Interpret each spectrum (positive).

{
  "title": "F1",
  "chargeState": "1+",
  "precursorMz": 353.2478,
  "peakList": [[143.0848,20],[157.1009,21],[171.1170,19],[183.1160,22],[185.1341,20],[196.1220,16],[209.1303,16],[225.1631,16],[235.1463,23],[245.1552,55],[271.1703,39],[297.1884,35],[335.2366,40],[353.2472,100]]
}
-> The ion is C24H33O2+. Class: Steroids and steroid derivatives. Possibly formed in the source. Confidence 1.00. It comes off at 4.2 min.
Annotated peaks: 353.2472 = C24H33O2+ precursor | 335.2366 = C24H31O+ | 271.1703 = C18H23O2+ | 245.1552 = C16H21O2+ | 225.1631 = C17H21+ | 185.1341 = C14H17+ | 183.1160 = C14H15+ | 171.1170 = C13H15+ | 157.1009 = C12H13+ | 143.0848 = C11H11+

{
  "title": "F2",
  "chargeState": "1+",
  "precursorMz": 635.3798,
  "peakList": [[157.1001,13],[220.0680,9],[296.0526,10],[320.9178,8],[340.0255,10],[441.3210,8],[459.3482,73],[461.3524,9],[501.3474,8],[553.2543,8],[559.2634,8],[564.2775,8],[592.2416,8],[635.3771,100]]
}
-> The ion is C33H56NaO10+. Class: Steroids and steroid derivatives. This ion alone may not settle the call. Confidence 0.92. It comes off at 4.6 min.

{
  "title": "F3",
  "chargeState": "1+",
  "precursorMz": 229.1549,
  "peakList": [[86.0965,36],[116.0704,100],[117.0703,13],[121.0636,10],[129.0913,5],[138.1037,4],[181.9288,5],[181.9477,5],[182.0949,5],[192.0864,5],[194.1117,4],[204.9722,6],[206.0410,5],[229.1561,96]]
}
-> Likely formula C11H20N2O3 ([M+H]+, ion C11H21N2O3+). Confidence 0.95. It comes off at 0.8 min.
Structure candidates for C11H20N2O3 [M+H]+, most likely first: H-Ile-Pro-OH, CCC(C)C(N)C(=O)N1CCCC1C(=O)O (19%) | Leucylproline, CC(C)CC(N)C(=O)N1CCCC1C(=O)O (14%) | other (67%)
Annotated peaks: 229.1561 = C11H21N2O3+ precursor | 129.0913 = C7H13O2+ | 121.0636 = C8H9O+ | 117.0703 = C9H9+ | 116.0704 = C5H10NO2+ | 86.0965 = C5H12N+

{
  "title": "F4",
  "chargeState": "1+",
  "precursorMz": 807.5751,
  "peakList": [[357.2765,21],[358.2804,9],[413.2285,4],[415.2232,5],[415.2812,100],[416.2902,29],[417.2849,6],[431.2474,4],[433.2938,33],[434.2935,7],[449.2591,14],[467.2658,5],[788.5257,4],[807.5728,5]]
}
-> The ion is C48H80NaO8+. Class: Steroids and steroid derivatives. Confidence 1.00. It comes off at 5.2 min.
Annotated peaks: 807.5728 = C48H80NaO8+ precursor | 467.2658 = C25H39O8+

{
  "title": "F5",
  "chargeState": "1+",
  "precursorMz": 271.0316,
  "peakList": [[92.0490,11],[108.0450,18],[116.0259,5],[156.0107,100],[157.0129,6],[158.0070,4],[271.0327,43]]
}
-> sulfamethizole, C9H10N4O2S2, [M+H]+, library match (level 2). SMILES O=S(=O)(Nc1nnc(C)s1)c1ccc(N)cc1. It comes off at 2.2 min.
Annotated peaks: 271.0327 = C9H11N4O2S2+ precursor | 156.0107 = C6H6NO2S+ (piece *S(=O)(=O)c1ccc(N)cc1) | 108.0450 = C6H6NO+ | 92.0490 = C6H6N+ (piece *c1ccc(N)cc1)

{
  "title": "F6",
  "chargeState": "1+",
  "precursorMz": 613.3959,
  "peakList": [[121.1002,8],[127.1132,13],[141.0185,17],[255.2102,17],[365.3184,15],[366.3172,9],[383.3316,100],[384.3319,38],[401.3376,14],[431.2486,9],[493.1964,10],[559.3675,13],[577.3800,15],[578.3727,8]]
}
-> The ion is C33H57O10+. Class: Steroids and steroid derivatives. Confidence 0.94. It comes off at 4.8 min.
Structure candidates for C33H56O10 [M+H]+, most likely first: cholestane-3,7,12,25-tetrol-3-glucuronide, CC(CCCC(C)(C)O)C1CCC2C3C(O)CC4CC(OC5OC(C(=O)O)C(O)C(O)C5O)CCC4(C)C3CC(O)C12C (15%) | other (85%)
Annotated peaks: 559.3675 = C33H51O7+ | 383.3316 = C27H43O+ | 255.2102 = C19H27+ | 141.0185 = C6H5O4+ | 121.1002 = C9H13+

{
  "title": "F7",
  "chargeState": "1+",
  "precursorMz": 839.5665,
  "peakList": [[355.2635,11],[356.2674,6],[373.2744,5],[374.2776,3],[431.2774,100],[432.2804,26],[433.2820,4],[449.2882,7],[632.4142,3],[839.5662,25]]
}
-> The ion is C48H80NaO10+. Confidence 1.00. It comes off at 4.5 min.

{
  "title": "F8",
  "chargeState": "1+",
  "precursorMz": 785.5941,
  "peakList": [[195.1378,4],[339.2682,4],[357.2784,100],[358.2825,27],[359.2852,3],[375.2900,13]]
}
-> The ion is C48H81O8+. Class: Steroids and steroid derivatives. Confidence 1.00. It comes off at 5.2 min.
Structure candidates for C24H40O4 [2M+H]+, most likely first: ChenoDeoxyCholic acid, CC(CCC(=O)O)C1CCC2C3C(O)CC4CC(O)CCC4(C)C3CCC12C (30%) | Hyodeoxycholic acid, CC(CCC(=O)O)C1CCC2C3CC(O)C4CC(O)CCC4(C)C3CCC12C (6%) | other (64%)
Annotated peaks: 375.2900 = C24H39O3+ | 357.2784 = C24H37O2+

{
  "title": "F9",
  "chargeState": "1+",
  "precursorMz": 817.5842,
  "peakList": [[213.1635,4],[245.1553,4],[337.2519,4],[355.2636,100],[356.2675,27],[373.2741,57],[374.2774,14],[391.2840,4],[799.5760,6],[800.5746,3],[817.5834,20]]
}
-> The ion is C48H81O10+. Class: Steroids and steroid derivatives. Confidence 1.00. It comes off at 4.5 min.
Structure candidates for C24H40O5 [2M+H]+, most likely first: cholic acid, CC(CCC(=O)O)C1CCC2C3C(O)CC4CC(O)CCC4(C)C3CC(O)C12C (30%) | other (70%)
Annotated peaks: 817.5834 = C48H81O10+ precursor | 799.5760 = C48H79O9+ | 391.2840 = C24H39O4+ | 373.2741 = C24H37O3+ | 355.2636 = C24H35O2+ | 213.1635 = C16H21+

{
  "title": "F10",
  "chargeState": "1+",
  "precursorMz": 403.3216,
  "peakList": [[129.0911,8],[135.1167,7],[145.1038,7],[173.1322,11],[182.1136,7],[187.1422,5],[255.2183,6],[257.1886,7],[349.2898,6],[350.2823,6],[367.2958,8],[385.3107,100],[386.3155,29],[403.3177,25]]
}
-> Ion formula probably C26H43O3+. Confidence 0.83. It comes off at 4.4 min.
Annotated peaks: 403.3177 = C26H43O3+ precursor | 385.3107 = C26H41O2+ | 349.2898 = C26H37+ | 257.1886 = C18H25O+ | 173.1322 = C13H17+ | 135.1167 = C10H15+ | 129.0911 = C7H13O2+

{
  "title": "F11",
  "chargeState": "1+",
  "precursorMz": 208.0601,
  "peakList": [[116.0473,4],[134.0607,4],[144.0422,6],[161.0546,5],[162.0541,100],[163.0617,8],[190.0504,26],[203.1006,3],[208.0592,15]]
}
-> Likely formula C10H9NO4 ([M+H]+, ion C10H10NO4+). Confidence 0.96. It comes off at 1.5 min.
Structure candidates for C10H9NO4 [M+H]+, most likely first: 2-(6-hydroxy-2-oxo-1,3-dihydroindol-3-yl)acetic acid, O=C(O)CC1C(=O)Nc2cc(O)ccc21 (8%) | 2-(7-hydroxy-2-oxo-1,3-dihydroindol-3-yl)acetic acid, O=C(O)CC1C(=O)Nc2c(O)cccc21 (7%) | 2-(5-hydroxy-2-oxo-1,3-dihydroindol-3-yl)acetic acid, O=C(O)CC1C(=O)Nc2ccc(O)cc21 (in silico) (5%) | other (80%)
Annotated peaks: 208.0592 = C10H10NO4+ precursor | 190.0504 = C10H8NO3+ | 162.0541 = C9H8NO2+ | 134.0607 = C8H8NO+

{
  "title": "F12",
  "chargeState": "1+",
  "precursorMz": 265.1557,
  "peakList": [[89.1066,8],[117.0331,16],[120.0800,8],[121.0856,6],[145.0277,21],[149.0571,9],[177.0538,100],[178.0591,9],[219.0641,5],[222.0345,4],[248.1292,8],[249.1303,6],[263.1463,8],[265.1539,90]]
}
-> [M+H]+ of C14H20N2O3: Feruloylputrescine, COc1cc(C=CC(=O)NCCCCN)ccc1O. Confidence 0.91. It comes off at 1.9 min.
Structure candidates for C14H20N2O3 [M+H]+, most likely first: Feruloylputrescine, COc1cc(C=CC(=O)NCCCCN)ccc1O (91%) | other (9%)
Annotated peaks: 265.1539 = C14H21N2O3+ precursor | 248.1292 = C14H18NO3+ | 177.0538 = C10H9O3+ feruloyl acylium | 145.0277 = C9H5O2+ | 121.0856 = C5H13O3+ | 120.0800 = C8H10N+ | 117.0331 = C8H5O+ | 89.1066 = C4H13N2+ (piece *NCCCCN)

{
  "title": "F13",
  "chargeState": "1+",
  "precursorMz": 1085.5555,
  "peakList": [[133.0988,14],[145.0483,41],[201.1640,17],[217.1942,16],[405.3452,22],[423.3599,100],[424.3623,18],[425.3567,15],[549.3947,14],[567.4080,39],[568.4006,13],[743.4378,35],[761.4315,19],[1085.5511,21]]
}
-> The ion is C54H85O22+. Confidence 0.96. It comes off at 4.8 min.
Structure candidates for C54H84O22 [M+H]+, most likely first: CC1=C(O)C(=O)CC(OC2CC(C)(C)CC3C4=CCC5C6(C)CCC(OC7OC(C(=O)O)C(O)C(O)C7OC7OC(CO)C(O)C(O)C7OC7OC(CO)C(O)C(O)C7O)C(C)(CO)C6CCC5(C)C4(C)CCC23C)O1 (31%) | CC1=C(O)C(=O)CC(OC23CCC(C)(C)CC2C2=CCC4C5(C)CCC(OC6OC(C(=O)O)C(O)C(O)C6OC6OC(CO)C(O)C(O)C6OC6OC(CO)C(O)C(O)C6O)C(C)(CO)C5CCC4(C)C2(C)CC3C)O1 (9%) | Aesculioside IIj, CC=C(C)C(=O)OC1C(OC(C)=O)C2(CO)C(O)CC3(C)C(=CCC4C5(C)CCC(OC6OC(C(=O)O)C(O)C(OC7OC(CO)C(O)C7O)C6OC6OC(CO)C(O)C(O)C6O)C(C)(C)C5CCC43C)C2CC1(C)C (3%) | other (57%)
Annotated peaks: 1085.5511 = C54H85O22+ precursor | 761.4315 = C38H65O15+ | 423.3599 = C30H47O+ | 217.1942 = C16H25+ | 201.1640 = C15H21+ | 145.0483 = C6H9O4+

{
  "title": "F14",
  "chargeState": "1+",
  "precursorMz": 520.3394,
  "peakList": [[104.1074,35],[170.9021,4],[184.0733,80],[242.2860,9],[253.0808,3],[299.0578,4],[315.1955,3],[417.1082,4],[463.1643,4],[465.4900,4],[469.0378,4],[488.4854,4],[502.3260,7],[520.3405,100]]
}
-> Fragments are those of a lysophosphatidylcholine. Mass fits LPC 18:2, C26H50NO7P, as [M+H]+. It comes off at 5.9 min.
Annotated peaks: 520.3405 = C26H51NO7P+ precursor | 502.3260 = C26H49NO6P+ | 242.2860 = C16H36N+ | 184.0733 = C5H15NO4P+ | 104.1074 = C5H14NO+

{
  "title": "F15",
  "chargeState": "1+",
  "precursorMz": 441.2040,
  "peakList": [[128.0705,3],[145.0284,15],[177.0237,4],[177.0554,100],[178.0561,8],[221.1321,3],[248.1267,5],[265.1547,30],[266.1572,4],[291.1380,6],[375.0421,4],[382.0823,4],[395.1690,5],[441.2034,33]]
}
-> Tentative: Diferuloyl putrescine (C24H28N2O6, [M+H]+), COc1cc(C=CC(=O)NCCCCNC(=O)C=Cc2ccc(O)c(OC)c2)ccc1O, or a close isomer. Compound class: Phenols. It comes off at 3.4 min.
Annotated peaks: 441.2034 = C24H29N2O6+ precursor | 291.1380 = C20H19O2+ | 265.1547 = C14H21N2O3+ | 248.1267 = C14H18NO3+ | 177.0554 = C10H9O3+ | 145.0284 = C9H5O2+

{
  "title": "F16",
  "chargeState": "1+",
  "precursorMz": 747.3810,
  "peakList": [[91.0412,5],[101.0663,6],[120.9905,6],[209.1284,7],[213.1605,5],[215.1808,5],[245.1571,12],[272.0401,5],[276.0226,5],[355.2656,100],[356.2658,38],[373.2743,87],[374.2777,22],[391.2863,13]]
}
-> Likely formula C36H58O16 ([M+H]+, ion C36H59O16+). Class: Steroids and steroid derivatives. Confidence 0.94. It comes off at 3.9 min.
Structure candidates for C36H58O16 [M+H]+, most likely first: CC(CCC(=O)O)C1CCC2C3C(O)CC4CC(OC5OC(C(=O)O)C(OC6OC(CO)C(O)C(O)C6O)C(O)C5O)CCC4(C)C3CC(O)C12C (in silico) (9%) | CC(CCC(=O)O)C1CCC2C3C(O)CC4CC(OC5OC(C(=O)O)C(O)C(OC6OC(CO)C(O)C(O)C6O)C5O)CCC4(C)C3CC(O)C12C (in silico) (7%) | other (84%)
Annotated peaks: 391.2863 = C24H39O4+ | 373.2743 = C24H37O3+ | 355.2656 = C24H35O2+ | 215.1808 = C16H23+

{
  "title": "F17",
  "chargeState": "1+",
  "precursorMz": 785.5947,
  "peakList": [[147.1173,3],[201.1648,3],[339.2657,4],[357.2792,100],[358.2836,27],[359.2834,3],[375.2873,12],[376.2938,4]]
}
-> The ion is C48H81O8+. Class: Steroids and steroid derivatives. Confidence 1.00. It comes off at 5.2 min.
Structure candidates for C24H40O4 [2M+H]+, most likely first: ChenoDeoxyCholic acid, CC(CCC(=O)O)C1CCC2C3C(O)CC4CC(O)CCC4(C)C3CCC12C (30%) | Hyodeoxycholic acid, CC(CCC(=O)O)C1CCC2C3CC(O)C4CC(O)CCC4(C)C3CCC12C (6%) | other (64%)
Annotated peaks: 375.2873 = C24H39O3+ | 357.2792 = C24H37O2+

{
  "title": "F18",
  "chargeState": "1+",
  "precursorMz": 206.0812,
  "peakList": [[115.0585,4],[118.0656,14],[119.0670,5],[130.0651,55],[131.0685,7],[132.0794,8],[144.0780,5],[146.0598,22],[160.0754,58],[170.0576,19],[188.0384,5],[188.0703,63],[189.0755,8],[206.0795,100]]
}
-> Level 2: Indolelactic acid | C11H11NO3 | [M+H]+ | c1(CC(O)C(=O)O)c[nH]c2ccccc12. It comes off at 2.6 min.
Annotated peaks: 206.0795 = C11H12NO3+ precursor | 188.0703 = C11H10NO2+ | 160.0754 = C10H10NO+ | 146.0598 = C9H8NO+ | 130.0651 = C9H8N+ indolylmethyl (quinolinium) | 118.0656 = C8H8N+ (piece *c1c[nH]c2ccccc12)

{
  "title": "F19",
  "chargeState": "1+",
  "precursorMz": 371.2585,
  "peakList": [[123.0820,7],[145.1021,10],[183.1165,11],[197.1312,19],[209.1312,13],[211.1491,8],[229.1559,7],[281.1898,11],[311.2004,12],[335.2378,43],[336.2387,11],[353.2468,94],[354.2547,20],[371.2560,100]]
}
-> The ion is C24H35O3+. Class: Steroids and steroid derivatives. Confidence 1.00. It comes off at 4.2 min.
Annotated peaks: 371.2560 = C24H35O3+ precursor | 353.2468 = C24H33O2+ | 335.2378 = C24H31O+ | 311.2004 = C21H27O2+ | 281.1898 = C20H25O+ | 211.1491 = C16H19+ | 209.1312 = C16H17+ | 197.1312 = C15H17+ | 183.1165 = C14H15+ | 145.1021 = C11H13+

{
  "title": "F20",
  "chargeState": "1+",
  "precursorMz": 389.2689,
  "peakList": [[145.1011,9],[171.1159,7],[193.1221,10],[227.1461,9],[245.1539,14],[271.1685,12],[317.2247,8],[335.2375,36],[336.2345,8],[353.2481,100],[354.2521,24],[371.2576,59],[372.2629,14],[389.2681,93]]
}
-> The ion is C24H37O4+. Class: Steroids and steroid derivatives. Confidence 1.00. It comes off at 4.2 min.
Annotated peaks: 389.2681 = C24H37O4+ precursor | 371.2576 = C24H35O3+ | 353.2481 = C24H33O2+ | 335.2375 = C24H31O+ | 317.2247 = C24H29+ | 271.1685 = C18H23O2+ | 245.1539 = C16H21O2+ | 193.1221 = C12H17O2+ | 171.1159 = C13H15+ | 145.1011 = C11H13+

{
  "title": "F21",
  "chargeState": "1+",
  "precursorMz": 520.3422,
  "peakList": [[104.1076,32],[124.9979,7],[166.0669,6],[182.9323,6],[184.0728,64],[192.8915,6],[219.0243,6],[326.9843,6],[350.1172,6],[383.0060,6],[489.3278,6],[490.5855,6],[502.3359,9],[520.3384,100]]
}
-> lysophosphatidylcholine; LPC 18:2; C26H50NO7P; [M+H]+. It comes off at 5.9 min.
Annotated peaks: 520.3384 = C26H51NO7P+ precursor | 184.0728 = C5H15NO4P+ | 104.1076 = C5H14NO+

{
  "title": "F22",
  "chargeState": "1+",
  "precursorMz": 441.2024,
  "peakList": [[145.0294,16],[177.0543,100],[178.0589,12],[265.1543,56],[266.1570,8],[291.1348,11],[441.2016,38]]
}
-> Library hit: Diferuloyl putrescine; C24H28N2O6; [M+H]+; COc1cc(C=CC(=O)NCCCCNC(=O)C=Cc2ccc(O)c(OC)c2)ccc1O. It comes off at 3.5 min.
Annotated peaks: 441.2016 = C24H29N2O6+ precursor | 291.1348 = C15H19N2O4+ (piece *C(=O)NCCCCNC(=O)C=Cc1ccc(O)c(OC)c1) | 265.1543 = C14H21N2O3+ (piece *NCCCCNC(=O)C=Cc1ccc(O)c(OC)c1) | 177.0543 = C10H9O3+ feruloyl acylium | 145.0294 = C9H5O2+

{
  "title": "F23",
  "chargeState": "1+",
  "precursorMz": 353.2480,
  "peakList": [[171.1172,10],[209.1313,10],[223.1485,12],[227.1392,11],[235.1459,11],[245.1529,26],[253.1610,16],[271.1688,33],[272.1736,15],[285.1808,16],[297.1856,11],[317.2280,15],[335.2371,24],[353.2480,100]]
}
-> The ion is C24H33O2+. Possibly formed in the source. Confidence 1.00. It comes off at 4.2 min.
Annotated peaks: 353.2480 = C24H33O2+ precursor | 335.2371 = C24H31O+ | 317.2280 = C24H29+ | 297.1856 = C20H25O2+ | 271.1688 = C18H23O2+ | 245.1529 = C16H21O2+ | 223.1485 = C17H19+ | 209.1313 = C16H17+ | 171.1172 = C13H15+

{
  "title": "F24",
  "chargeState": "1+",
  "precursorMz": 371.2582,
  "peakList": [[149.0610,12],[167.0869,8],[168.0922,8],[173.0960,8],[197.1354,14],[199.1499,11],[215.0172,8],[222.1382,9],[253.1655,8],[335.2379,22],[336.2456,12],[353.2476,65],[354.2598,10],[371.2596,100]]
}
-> The ion is C24H35O3+. Confidence 0.97. It comes off at 4.2 min.
Annotated peaks: 371.2596 = C24H35O3+ precursor | 353.2476 = C24H33O2+ | 335.2379 = C24H31O+ | 173.0960 = C12H13O+ | 167.0869 = C13H11+ | 149.0610 = C9H9O2+

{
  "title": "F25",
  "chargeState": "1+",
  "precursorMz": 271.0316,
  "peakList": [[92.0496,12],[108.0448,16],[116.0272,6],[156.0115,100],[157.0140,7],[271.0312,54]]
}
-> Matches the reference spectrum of sulfamethizole. Formula C9H10N4O2S2, ion [M+H]+, structure Cc1nnc(NS(=O)(=O)c2ccc(N)cc2)s1. (Benzenoids > Benzene and substituted derivatives). It comes off at 2.2 min.
Annotated peaks: 271.0312 = C9H11N4O2S2+ precursor | 156.0115 = C6H6NO2S+ (piece *S(=O)(=O)c1ccc(N)cc1) | 116.0272 = C3H6N3S+ | 108.0448 = C6H6NO+ | 92.0496 = C6H6N+ (piece *c1ccc(N)cc1)

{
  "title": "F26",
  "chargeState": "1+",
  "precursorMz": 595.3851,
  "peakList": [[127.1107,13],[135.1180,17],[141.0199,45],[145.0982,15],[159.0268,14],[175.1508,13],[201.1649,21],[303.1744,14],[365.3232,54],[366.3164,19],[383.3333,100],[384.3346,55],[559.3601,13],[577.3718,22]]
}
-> The ion is C33H55O9+. Class: Steroids and steroid derivatives. Confidence 0.98. It comes off at 4.8 min.
Annotated peaks: 577.3718 = C33H53O8+ | 559.3601 = C33H51O7+ | 383.3333 = C27H43O+ | 365.3232 = C27H41+ | 303.1744 = C22H23O+ | 201.1649 = C15H21+ | 135.1180 = C10H15+ | 127.1107 = C8H15O+

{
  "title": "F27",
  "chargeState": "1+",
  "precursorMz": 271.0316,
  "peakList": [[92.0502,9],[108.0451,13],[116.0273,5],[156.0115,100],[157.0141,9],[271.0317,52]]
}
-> [M+H]+ of sulfamethizole (C9H10N4O2S2); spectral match. Cc1nnc(NS(=O)(=O)c2ccc(N)cc2)s1. Belongs to Benzene and substituted derivatives. It comes off at 2.2 min.
Annotated peaks: 271.0317 = C9H11N4O2S2+ precursor | 156.0115 = C6H6NO2S+ (piece *S(=O)(=O)c1ccc(N)cc1) | 116.0273 = C3H6N3S+ | 108.0451 = C6H6NO+ | 92.0502 = C6H6N+ (piece *c1ccc(N)cc1)

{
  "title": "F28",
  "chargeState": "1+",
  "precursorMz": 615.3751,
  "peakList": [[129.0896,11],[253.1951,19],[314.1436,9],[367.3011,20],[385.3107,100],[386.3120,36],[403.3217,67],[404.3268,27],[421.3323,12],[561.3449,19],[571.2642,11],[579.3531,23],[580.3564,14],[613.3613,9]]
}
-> Likely formula C32H54O11 ([M+H]+, ion C32H55O11+). Class: Steroids and steroid derivatives. Confidence 0.92. It comes off at 4.1 min.
Annotated peaks: 579.3531 = C32H51O9+ | 561.3449 = C32H49O8+ | 421.3323 = C26H45O4+ | 403.3217 = C26H43O3+ | 385.3107 = C26H41O2+ | 253.1951 = C19H25+

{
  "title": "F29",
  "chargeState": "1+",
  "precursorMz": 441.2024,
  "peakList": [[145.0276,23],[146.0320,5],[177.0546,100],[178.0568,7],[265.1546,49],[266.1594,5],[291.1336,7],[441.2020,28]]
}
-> C24H28N2O6, seen as [M+H]+. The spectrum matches Diferuloyl putrescine, COc1cc(C=CC(=O)NCCCCNC(=O)C=Cc2ccc(O)c(OC)c2)ccc1O (MSI level 2). It comes off at 3.5 min.
Annotated peaks: 441.2020 = C24H29N2O6+ precursor | 291.1336 = C15H19N2O4+ (piece *C(=O)NCCCCNC(=O)C=Cc1ccc(O)c(OC)c1) | 265.1546 = C14H21N2O3+ (piece *NCCCCNC(=O)C=Cc1ccc(O)c(OC)c1) | 177.0546 = C10H9O3+ feruloyl acylium | 145.0276 = C9H5O2+

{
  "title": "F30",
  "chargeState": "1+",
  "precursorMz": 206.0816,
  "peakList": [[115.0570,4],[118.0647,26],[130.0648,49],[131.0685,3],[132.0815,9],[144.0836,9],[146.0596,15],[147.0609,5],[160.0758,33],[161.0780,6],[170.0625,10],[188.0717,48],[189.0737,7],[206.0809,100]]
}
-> Neutral formula C11H11NO3 ([M+H]+); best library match Indolelactic acid, SMILES O=C(O)C(O)Cc1c[nH]c2ccccc12. It comes off at 2.6 min.
Annotated peaks: 206.0809 = C11H12NO3+ precursor | 188.0717 = C11H10NO2+ | 160.0758 = C10H10NO+ | 146.0596 = C9H8NO+ | 132.0815 = C9H10N+ (piece *Cc1c[nH]c2ccccc12) | 130.0648 = C9H8N+ indolylmethyl (quinolinium) | 118.0647 = C8H8N+ (piece *c1c[nH]c2ccccc12)

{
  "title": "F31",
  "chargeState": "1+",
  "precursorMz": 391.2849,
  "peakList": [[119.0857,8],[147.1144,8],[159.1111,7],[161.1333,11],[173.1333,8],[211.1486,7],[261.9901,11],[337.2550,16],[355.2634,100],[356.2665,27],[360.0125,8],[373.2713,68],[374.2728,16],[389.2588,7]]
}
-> The ion is C24H39O4+. Class: Steroids and steroid derivatives. Confidence 1.00. It comes off at 4.2 min.
Annotated peaks: 373.2713 = C24H37O3+ | 355.2634 = C24H35O2+ | 337.2550 = C24H33O+ | 211.1486 = C16H19+ | 173.1333 = C13H17+ | 161.1333 = C12H17+ | 119.0857 = C9H11+

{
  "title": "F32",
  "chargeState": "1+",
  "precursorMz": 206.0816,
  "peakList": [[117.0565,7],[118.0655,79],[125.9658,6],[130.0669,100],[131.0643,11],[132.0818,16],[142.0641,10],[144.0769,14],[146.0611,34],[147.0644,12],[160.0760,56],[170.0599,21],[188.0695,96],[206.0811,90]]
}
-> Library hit: Indolelactic acid; C11H11NO3; [M+H]+; O=C(O)C(O)Cc1c[nH]c2ccccc12. Class: Organoheterocyclic compounds / Indoles and derivatives. It comes off at 2.5 min.
Annotated peaks: 206.0811 = C11H12NO3+ precursor | 188.0695 = C11H10NO2+ | 170.0599 = C11H8NO+ | 160.0760 = C10H10NO+ | 146.0611 = C9H8NO+ | 142.0641 = C10H8N+ | 132.0818 = C9H10N+ (piece *Cc1c[nH]c2ccccc12) | 118.0655 = C8H8N+ (piece *c1c[nH]c2ccccc12)

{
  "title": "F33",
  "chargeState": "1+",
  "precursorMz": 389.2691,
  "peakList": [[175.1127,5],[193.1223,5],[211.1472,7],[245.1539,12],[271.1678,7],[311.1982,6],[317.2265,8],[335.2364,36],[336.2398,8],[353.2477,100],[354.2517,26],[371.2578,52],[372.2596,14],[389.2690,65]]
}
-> The ion is C24H37O4+. Class: Steroids and steroid derivatives. Confidence 1.00. It comes off at 4.2 min.
Annotated peaks: 389.2690 = C24H37O4+ precursor | 371.2578 = C24H35O3+ | 353.2477 = C24H33O2+ | 335.2364 = C24H31O+ | 317.2265 = C24H29+ | 311.1982 = C21H27O2+ | 271.1678 = C18H23O2+ | 245.1539 = C16H21O2+ | 211.1472 = C16H19+ | 193.1223 = C12H17O2+ | 175.1127 = C12H15O+

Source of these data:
Source: Homo sapiens
MS platform: impact
This injection: material: feces; clinical group: healthy; method: C18 reverse phase, ESI positive, Maxis Impact HD; time: day 2; extract: ethanol-water (9:1)
Study: Malawi Legume Study
